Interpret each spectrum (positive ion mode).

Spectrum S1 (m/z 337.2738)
81.0695 17 C6H9+
93.0679 4
95.0848 33 C7H11+
97.1015 6 C7H13+
107.0838 8
119.0842 8
133.0998 7
135.1154 6
147.1190 8
337.2743 100
Annotation: The ion is C21H37O3+. Estimated probability 0.99. Eluted at 519 s.
Chance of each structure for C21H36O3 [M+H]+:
- Pregnanetriol, CC(O)C1(O)CCC2C3CCC4CC(O)CCC4(C)C3CCC21C (0.35)
- COCC12CCC(O)CC1CCC1C3CCC(OC)C3(C)CCC12 (0.07)
- COC1(OC)CCC2(C)C(CCC3C2CCC2(C)CCCC32O)C1 (0.05)
- COC1(OC)CCC2C3CCC4CC(O)CCC4(C)C3CCC21C (0.03)
- not listed (0.50)

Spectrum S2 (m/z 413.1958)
121.0657 43 C8H9O+
152.1075 18
255.0654 100 C15H11O4+
256.0695 23
273.0794 31
311.1274 61 C19H19O4+
312.1299 21
329.1375 68 C19H21O5+
330.1411 22
411.3088 26
Annotation: The ion is C24H29O6+. Another ion of the same compound would help confirm this. Estimated probability 0.95. Eluted at 536 s.

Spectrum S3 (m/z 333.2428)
81.0696 40 C6H9+
93.0684 7
95.0859 32 C7H11+
97.1003 7 C7H13+
109.1013 32 C8H13+
123.1163 19 C9H15+
137.1339 9
241.1987 7
315.2318 17 C21H31O2+
333.2439 100 C21H33O3+ precursor
Annotation: The ion is C21H33O3+. Estimated probability 1.00. Eluted at 541 s.

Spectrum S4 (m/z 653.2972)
446.2080 9 C26H28N3O4+
454.1806 10
474.2092 9
547.2353 31
548.2391 9
607.2557 100 C35H35N4O6+
608.2594 40
609.2661 11
651.3113 11
653.3053 10
Annotation: Ion C37H41N4O7+, likely [M+H]+ of C37H40N4O7; structure open. Likely class: Tetrapyrroles and derivatives. Estimated probability 0.94. Eluted at 550 s.

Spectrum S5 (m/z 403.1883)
319.0947 6 C18H16NaO4+
334.1178 51 C19H19NaO4+•
335.1256 100 C19H20NaO4+
336.1272 18
403.1892 91 C24H28NaO4+ precursor
Annotation: Ion C24H28NaO4+, likely [M+Na]+ of C24H28O4; structure open. Estimated probability 0.98. Eluted at 555 s.
Chance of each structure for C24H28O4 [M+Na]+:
- Ponfolin, C=CC(C)(C)Oc1c2c(c(C(C)(C)C=C)c3oc(=O)ccc13)OC(C)(C)C=C2 (0.26)
- Clausarin, C=CC(C)(C)c1cc2c(O)c3c(c(C(C)(C)C=C)c2oc1=O)OC(C)(C)C=C3 (0.04)
- not listed (0.70)

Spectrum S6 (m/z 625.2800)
175.0390 10 C10H7O3+
203.0704 54 C12H11O3+
245.0813 15 C14H13O4+
257.0811 17 C15H13O4+
271.0969 12 C16H15O4+
313.1440 100 C19H21O4+
314.1472 22
325.1442 14 C20H21O4+
381.2065 34 C24H29O4+
382.2101 9
Annotation: The ion is C38H41O8+. Estimated probability 1.00. Eluted at 569 s.

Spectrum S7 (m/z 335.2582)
81.0699 26 C6H9+
95.0850 50 C7H11+
109.1010 37 C8H13+
271.2425 16
289.2535 38 C20H33O+
291.2693 18
299.2368 23 C21H31O+
317.2473 89 C21H33O2+
318.2516 24
335.2585 100 C21H35O3+ precursor
Annotation: Level 3: related to the [M+H]+ ion of copalic acid, C=C1CCC2C(C)(C)CCCC2(C)C1CCC(C)=CC(=O)O, with +CH2O (+30.0106 Da). Formula C21H34O3, [M+H]+. The link is tentative. Eluted at 578 s.

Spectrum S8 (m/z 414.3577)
83.0858 16 C6H11+
97.1007 11 C7H13+
102.0547 11 C4H8NO2+
104.0704 100 C4H10NO2+
111.1176 7 C8H15+
275.2754 4
293.2851 21
396.3485 44
397.3526 10
414.3566 37 C24H48NO4+ precursor
Annotation: The ion is C24H48NO4+. Estimated probability 1.00. Eluted at 579 s.

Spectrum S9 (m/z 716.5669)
272.2557 14
282.2776 39
518.4943 13 C34H64NO2+
536.5029 92 C34H66NO3+
537.5082 18
554.5124 100 C34H68NO4+
555.5141 64 C38H67O2+
556.5201 20
713.3849 14
713.4599 14
Annotation: The ion is C40H78NO9+. Estimated probability 0.94. Eluted at 709 s.

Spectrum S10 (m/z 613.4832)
81.0697 10 C6H9+
95.0847 9 C7H11+
145.1012 10 C11H13+
261.2217 11 C18H29O+
335.2587 22 C21H35O3+
336.2635 8
337.2716 9
595.4726 14 C39H63O4+
596.4720 10
613.4827 100 C39H65O5+ precursor
Annotation: Ion C39H65O5+, likely [M+H]+ of C39H64O5; structure open. Estimated probability 0.95. Eluted at 713 s.

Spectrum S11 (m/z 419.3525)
125.0602 5 C7H9O2+
141.0546 6 C7H9O3+
153.0541 85 C8H9O3+
154.0567 8
419.3530 100 C27H47O3+ precursor
Annotation: Ion C27H47O3+, likely [M+H]+ of C27H46O3; structure open. Estimated probability 0.91. Eluted at 734 s.
Chance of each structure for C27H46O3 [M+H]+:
- CCCCCCCCCCCCCCCCCCCCC1=CC(=O)C=C(OC)C1=O (in silico) (0.08)
- COc1c(O)cc(O)cc1CCC(C)CCCC(C)CCCC(C)CCC=C(C)C (0.04)
- not listed (0.88)

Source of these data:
Organism or sample type: Citrus sinensis
MS platform: maXis 4G
Preparation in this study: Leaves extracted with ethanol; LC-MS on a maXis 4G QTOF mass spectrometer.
Extract: ethanol
Method: maXis 4G LC-MS
Material: leaf
Title: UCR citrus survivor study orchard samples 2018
